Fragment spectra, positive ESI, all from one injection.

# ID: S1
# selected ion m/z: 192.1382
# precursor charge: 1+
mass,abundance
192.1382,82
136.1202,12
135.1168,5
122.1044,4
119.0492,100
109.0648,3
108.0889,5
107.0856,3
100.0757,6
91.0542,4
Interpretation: The ion is C12H18NO+. Likely class: Benzene and substituted derivatives. Retention 9.8 min.
Peak assignments: m/z 100.0757 C5H10NO+; m/z 119.0492 C8H7O+; m/z 135.1168 C10H15+; m/z 192.1382 C12H18NO+ precursor

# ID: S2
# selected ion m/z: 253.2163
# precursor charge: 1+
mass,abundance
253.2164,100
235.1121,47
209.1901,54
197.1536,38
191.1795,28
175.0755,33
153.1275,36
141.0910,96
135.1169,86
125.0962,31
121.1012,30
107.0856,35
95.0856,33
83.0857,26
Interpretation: Ion formula probably C16H29O2+. Retention 9.9 min.
Peak assignments: m/z 83.0857 C6H11+; m/z 95.0856 C7H11+; m/z 107.0856 C8H11+; m/z 121.1012 C9H13+; m/z 125.0962 C8H13O+; m/z 135.1169 C10H15+; m/z 141.0910 C8H13O2+; m/z 153.1275 C10H17O+; m/z 191.1795 C14H23+; m/z 197.1536 C12H21O2+; m/z 209.1901 C14H25O+; m/z 253.2164 C16H29O2+ precursor

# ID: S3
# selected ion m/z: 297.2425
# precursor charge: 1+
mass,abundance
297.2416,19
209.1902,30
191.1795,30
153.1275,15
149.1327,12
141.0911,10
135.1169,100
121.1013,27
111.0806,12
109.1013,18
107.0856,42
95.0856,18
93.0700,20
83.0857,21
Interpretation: The ion is C18H33O3+. Retention 9.7 min.
Peak assignments: m/z 83.0857 C6H11+; m/z 93.0700 C7H9+; m/z 95.0856 C7H11+; m/z 107.0856 C8H11+; m/z 109.1013 C8H13+; m/z 111.0806 C7H11O+; m/z 121.1013 C9H13+; m/z 135.1169 C10H15+; m/z 141.0911 C8H13O2+; m/z 149.1327 C11H17+; m/z 153.1275 C10H17O+; m/z 191.1795 C14H23+; m/z 209.1902 C14H25O+; m/z 297.2416 C18H33O3+ precursor

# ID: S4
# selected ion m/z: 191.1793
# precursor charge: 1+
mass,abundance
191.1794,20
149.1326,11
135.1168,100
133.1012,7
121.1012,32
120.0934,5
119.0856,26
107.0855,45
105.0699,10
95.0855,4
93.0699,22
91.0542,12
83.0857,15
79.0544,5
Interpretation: The ion is C14H23+. Possibly formed in the source. Retention 9.8 min.
Peak assignments: m/z 79.0544 C6H7+; m/z 83.0857 C6H11+; m/z 91.0542 C7H7+; m/z 93.0699 C7H9+; m/z 95.0855 C7H11+; m/z 105.0699 C8H9+; m/z 107.0855 C8H11+; m/z 119.0856 C9H11+; m/z 121.1012 C9H13+; m/z 133.1012 C10H13+; m/z 135.1168 C10H15+; m/z 149.1326 C11H17+; m/z 191.1794 C14H23+ precursor

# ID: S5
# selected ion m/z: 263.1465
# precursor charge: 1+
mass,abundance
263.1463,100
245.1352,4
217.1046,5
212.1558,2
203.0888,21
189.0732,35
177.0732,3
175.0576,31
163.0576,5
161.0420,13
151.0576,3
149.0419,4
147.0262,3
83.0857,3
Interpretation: The ion is C16H23OS+. Retention 9.9 min.
Peak assignments: m/z 83.0857 C6H11+; m/z 147.0262 C9H7S+; m/z 149.0419 C9H9S+; m/z 151.0576 C9H11S+; m/z 161.0420 C10H9S+; m/z 163.0576 C10H11S+; m/z 175.0576 C11H11S+; m/z 177.0732 C11H13S+; m/z 189.0732 C12H13S+; m/z 203.0888 C13H15S+; m/z 217.1046 C14H17S+; m/z 245.1352 C16H21S+; m/z 263.1463 C16H23OS+ precursor

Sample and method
Source given for the study: environmental samples
Mass spectrometer: Q Exactive
Study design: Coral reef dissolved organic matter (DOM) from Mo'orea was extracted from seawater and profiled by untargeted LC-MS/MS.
Setting: coral reef, Mo'orea
Material: seawater DOM (PPL extract)
Method: Q Exactive LC-MS/MS, PPL extract
Title: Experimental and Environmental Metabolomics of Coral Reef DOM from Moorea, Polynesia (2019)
